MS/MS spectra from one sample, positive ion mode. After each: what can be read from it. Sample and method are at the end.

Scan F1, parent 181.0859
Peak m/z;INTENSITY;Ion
79.0546;7;C6H7+
81.0700;2;C6H9+
83.0494;9;C5H7O+
83.0857;4;
85.0283;2;
91.0544;8;
93.0701;23;C7H9+
95.0493;41;C6H7O+
95.0856;2;
97.0649;7;C6H9O+
99.0442;45;
105.0698;3;
107.0492;5;C7H7O+
107.0857;16;C8H11+
109.0649;5;
111.0806;18;C7H11O+
111.9685;3;
115.0542;2;
117.0700;14;
121.0650;23;C8H9O+
121.1016;5;
123.0440;7;C7H7O2+
123.0805;5;C8H11O+
135.0806;73;C9H11O+
135.1165;2;
137.0598;2;C8H9O2+
139.0756;12;C8H11O2+
145.0651;5;
145.1010;2;
153.0913;21;C9H13O2+
163.0755;68;C10H11O2+
163.1116;3;
164.0712;2;
181.0859;100;C10H13O3+ precursor
Assignment: Level 3: related to the [M+H-H2O]+ ion of 3,4-dihydroxyphenylglycol, OCC(O)c1ccc(O)c(O)c1, with +C2H4 (+28.0313 Da). (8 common, 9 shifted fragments) Ion formula C10H13O3+. The formula is firmer than the structure. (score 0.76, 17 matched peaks). tR 234 s.

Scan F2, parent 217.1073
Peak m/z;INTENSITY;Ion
83.0494;27;C5H7O+
83.0858;4;C6H11+
85.0650;3;
89.0599;12;C4H9O2+
93.0699;4;
95.0491;3;
95.0858;4;
97.0649;8;C6H9O+
99.0443;4;
101.0599;21;C5H9O2+
107.0859;3;
109.1013;15;C8H13+
111.0442;99;C6H7O2+
115.0755;14;C6H11O2+
123.0808;6;C8H11O+
127.0760;4;
129.0547;51;C6H9O3+
135.0810;4;
136.0843;3;
139.0759;4;
143.0709;8;C7H11O3+
147.0656;4;C6H11O4+
153.0917;6;C9H13O2+
155.0704;100;C8H11O3+
155.1069;5;C9H15O2+
161.0812;5;C7H13O4+
164.0795;5;
171.1175;3;
172.1338;4;
173.0811;85;C8H13O4+
173.1174;3;
181.0868;5;C10H13O3+
182.0896;26;
199.0972;11;C10H15O4+
200.1000;9;
217.1078;81;C10H17O5+ precursor
Assignment: Ion formula C10H17O5+; adduct and structure open. Estimated probability 0.99. tR 236 s.

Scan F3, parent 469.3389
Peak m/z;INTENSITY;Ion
81.0701;9;C6H9+
94.9353;4;
98.0967;8;C6H12N+
100.1119;17;C6H14N+
109.0647;4;
111.0447;4;C6H7O2+
140.0706;4;
151.0760;4;
173.0955;4;
182.1540;4;C11H20NO+
189.0918;4;
193.0854;4;
207.1492;14;C12H19N2O+
208.1330;9;C12H18NO2+
209.0964;3;
209.1657;14;C12H21N2O+
210.1495;17;C12H20NO2+
215.1075;4;
224.1762;4;
225.1272;4;
226.1445;6;C12H20NO3+
245.0799;4;
285.1133;3;
324.2641;16;C18H34N3O2+
336.2281;6;C18H30N3O3+
388.1425;4;
405.1578;4;
406.1604;5;
416.1365;4;
433.1535;6;
433.3180;33;C24H41N4O3+
434.1482;15;
441.8236;3;
451.3284;100;C24H43N4O4+
452.1646;5;
469.3394;65;C24H45N4O5+ precursor
Assignment: C24H45N4O5+; most likely C24H44N4O5 as [M+H]+. No structure assigned. Likely class: Lactams. Estimated probability 0.92. tR 237 s.

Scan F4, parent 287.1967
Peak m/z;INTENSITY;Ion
83.0857;4;C6H11+
100.1121;35;C6H14N+
142.1228;100;C8H16NO+
159.1493;12;C8H19N2O+
182.1542;5;C11H20NO+
210.1490;22;C12H20NO2+
228.1597;14;C12H22NO3+
241.1911;3;
269.1861;62;C14H25N2O3+
287.1971;14;C14H27N2O4+ precursor
Assignment: C14H27N2O4+; most likely C14H26N2O4 as [M+H]+. No structure assigned. Estimated probability 0.96. tR 239 s.
Chance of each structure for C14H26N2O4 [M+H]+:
- CC(=O)NCCCCCCNC(=O)CCCCC(=O)O (in silico): 0.17
- not listed: 0.83

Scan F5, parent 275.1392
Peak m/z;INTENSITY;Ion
87.0441;1;C4H7O2+
95.0496;1;C6H7O+
95.0857;1;C7H11+
97.0646;1;C6H9O+
105.0698;2;C8H9+
107.0857;2;C8H11+
110.0599;2;C6H8NO+
111.0805;1;C7H11O+
123.0438;1;C7H7O2+
126.0553;1;C6H8NO2+
135.0802;1;C9H11O+
143.0863;1;C11H11+
145.0648;1;C10H9O+
146.0602;2;C9H8NO+
149.0959;1;C10H13O+
150.0916;2;C9H12NO+
151.0760;1;C9H11O2+
157.1018;1;C12H13+
159.0810;1;C11H11O+
160.0755;1;C10H10NO+
165.0909;1;C10H13O2+
179.0713;1;C10H11O3+
186.0918;1;C12H12NO+
187.1120;1;C13H15O+
193.0853;1;C11H13O3+
201.0914;1;C13H13O2+
212.1284;1;
214.1231;17;C14H16NO+
215.1064;6;C14H15O2+
216.1025;1;C13H14NO2+
230.1179;2;C14H16NO2+
240.1310;1;
257.0906;1;
257.1296;10;C15H17N2O2+
258.1129;19;C15H16NO3+
275.1395;100;C15H19N2O3+ precursor
Assignment: Ion formula C15H19N2O3+; adduct and structure open. Estimated probability 0.98. tR 235 s.

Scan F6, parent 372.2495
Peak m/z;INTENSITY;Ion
83.0858;2;
100.0757;5;C5H10NO+
100.1122;13;C6H14N+
111.0442;8;C6H7O2+
128.0707;14;C6H10NO2+
140.0707;5;C7H10NO2+
182.1541;25;C11H20NO+
209.1651;5;C12H21N2O+
210.1490;100;C12H20NO2+
227.1758;10;C12H23N2O2+
228.1597;21;C12H22NO3+
245.1861;10;C12H25N2O3+
273.1137;4;
291.1245;4;
309.1353;2;
319.1197;5;
336.2282;3;
337.0937;2;
337.1309;7;
337.2123;35;C18H29N2O4+
354.2392;16;C18H32N3O4+
355.1431;4;
355.2229;17;C18H31N2O5+
372.2535;15;C18H34N3O5+ precursor
Assignment: C18H34N3O5+; most likely C18H33N3O5 as [M+H]+. No structure assigned. Estimated probability 0.83. tR 241 s.

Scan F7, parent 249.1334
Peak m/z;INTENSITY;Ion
99.0442;100;C5H7O2+
111.0442;3;
115.0754;4;
203.1545;2;
204.1023;2;
204.1386;9;
231.1499;29;
232.1332;6;
Assignment: C11H21O6+; most likely C11H20O6 as [M+H]+. No structure assigned. Estimated probability 0.92. tR 246 s.
Chance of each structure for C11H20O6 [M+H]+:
- 2-[2-[2-(2-hydroxyethoxy)ethoxy]ethoxy]ethyl prop-2-enoate, C=CC(=O)OCCOCCOCCOCCO: 0.13
- not listed: 0.87

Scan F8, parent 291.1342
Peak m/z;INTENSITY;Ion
122.0603;3;
124.0758;42;C7H10NO+
136.0759;3;
162.0915;3;
184.1120;2;
200.1077;3;
202.1229;3;
212.1072;5;C14H14NO+
228.1020;6;C14H14NO2+
229.1346;5;C14H17N2O+
230.1198;6;
245.1288;100;C14H17N2O2+
246.1120;7;C14H16NO3+
247.1444;6;C14H19N2O2+
273.1238;35;C15H17N2O3+
274.1075;20;C15H16NO4+
291.1348;78;C15H19N2O4+ precursor
Assignment: Ion formula C15H19N2O4+; adduct and structure open. Estimated probability 1.00. tR 242 s.

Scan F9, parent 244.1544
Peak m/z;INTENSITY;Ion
81.0702;15;C6H9+
83.0495;5;C5H7O+
85.0651;3;
88.1120;4;C5H14N+
95.0492;16;C6H7O+
98.0966;36;C6H12N+
99.0439;4;C5H7O2+
99.0805;10;C6H11O+
109.0649;3;
111.0440;4;
114.0553;3;
114.0913;4;C6H12NO+
116.1072;16;C6H14NO+
121.1015;4;C9H13+
126.0912;5;C7H12NO+
127.0752;6;C7H11O2+
145.1333;7;
149.0960;4;C10H13O+
151.0757;13;C9H11O2+
163.0747;3;
163.1121;5;C11H15O+
164.1435;3;
166.0858;3;
169.0862;7;C9H13O3+
181.0861;5;C10H13O3+
191.1070;4;C12H15O2+
198.1125;12;C10H16NO3+
198.1490;67;C11H20NO2+
208.1357;4;
209.1170;10;C12H17O3+
212.0920;3;
212.1283;4;C11H18NO3+
226.1079;5;
226.1441;100;C12H20NO3+
227.0909;6;
227.1275;6;C12H19O4+
Assignment: Ion formula C12H22NO4+; adduct and structure open. Estimated probability 1.00. tR 235 s.

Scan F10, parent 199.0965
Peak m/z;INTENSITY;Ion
79.0545;2;
83.0494;3;
83.0858;2;
93.0700;13;C7H9+
95.0492;69;C6H7O+
97.0649;12;C6H9O+
99.0442;27;C5H7O2+
107.0856;8;C8H11+
109.0649;3;
111.0805;15;C7H11O+
117.0700;5;C9H9+
121.0649;8;C8H9O+
135.0805;38;C9H11O+
139.0755;16;C8H11O2+
145.0649;3;
153.0912;18;C9H13O2+
163.0756;42;C10H11O2+
181.0861;100;C10H13O3+
199.0977;3;C10H15O4+ precursor
Assignment: Ion formula C10H15O4+; adduct and structure open. Estimated probability 1.00. tR 234 s.

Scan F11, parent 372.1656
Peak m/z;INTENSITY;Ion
89.0598;16;C4H9O2+
100.0758;13;
100.1121;19;
103.0391;7;C4H7O3+
111.0441;9;C6H7O2+
128.0708;15;
128.1068;8;
133.0866;7;C6H13O3+
182.1543;27;C11H20NO+
203.1069;8;C13H15O2+
210.1491;100;C12H20NO2+
227.1754;12;
228.1602;20;C12H22NO3+
229.1227;7;C15H17O2+
231.1024;9;C14H15O3+
245.1176;11;C15H17O3+
245.1860;11;
255.1701;9;
273.1122;19;C16H17O4+
273.1484;8;
277.1070;7;C15H17O5+
291.0867;9;C15H15O6+
291.1228;25;C16H19O5+
301.1070;10;C17H17O5+
301.1435;8;
309.0968;7;C15H17O7+
309.1337;15;C16H21O6+
319.1178;30;C17H19O6+
319.1542;13;
337.0912;12;
337.1282;47;C17H21O7+
337.1660;9;
337.2118;39;
354.2390;16;
355.1387;24;C17H23O8+
355.2222;17;
Assignment: Ion formula C17H26NO8+; adduct and structure open. Estimated probability 1.00. tR 244 s.

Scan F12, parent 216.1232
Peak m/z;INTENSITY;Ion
93.0700;2;
95.0492;11;C6H7O+
97.0649;2;
99.0442;7;C5H7O2+
111.0805;4;
135.0805;8;C9H11O+
139.0755;8;C8H11O2+
153.0912;5;C9H13O2+
163.0755;14;C10H11O2+
181.0861;100;C10H13O3+
199.0966;25;C10H15O4+
Assignment: Ion formula C10H18NO4+; adduct and structure open. Estimated probability 1.00. tR 234 s.

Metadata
Source given for the study: environmental samples
MS platform: Q Exactive
This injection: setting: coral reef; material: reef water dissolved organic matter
Title: Moorea2021 Diel PearlJam Recharge
Keywords: Coral reefs, DOM
MassIVE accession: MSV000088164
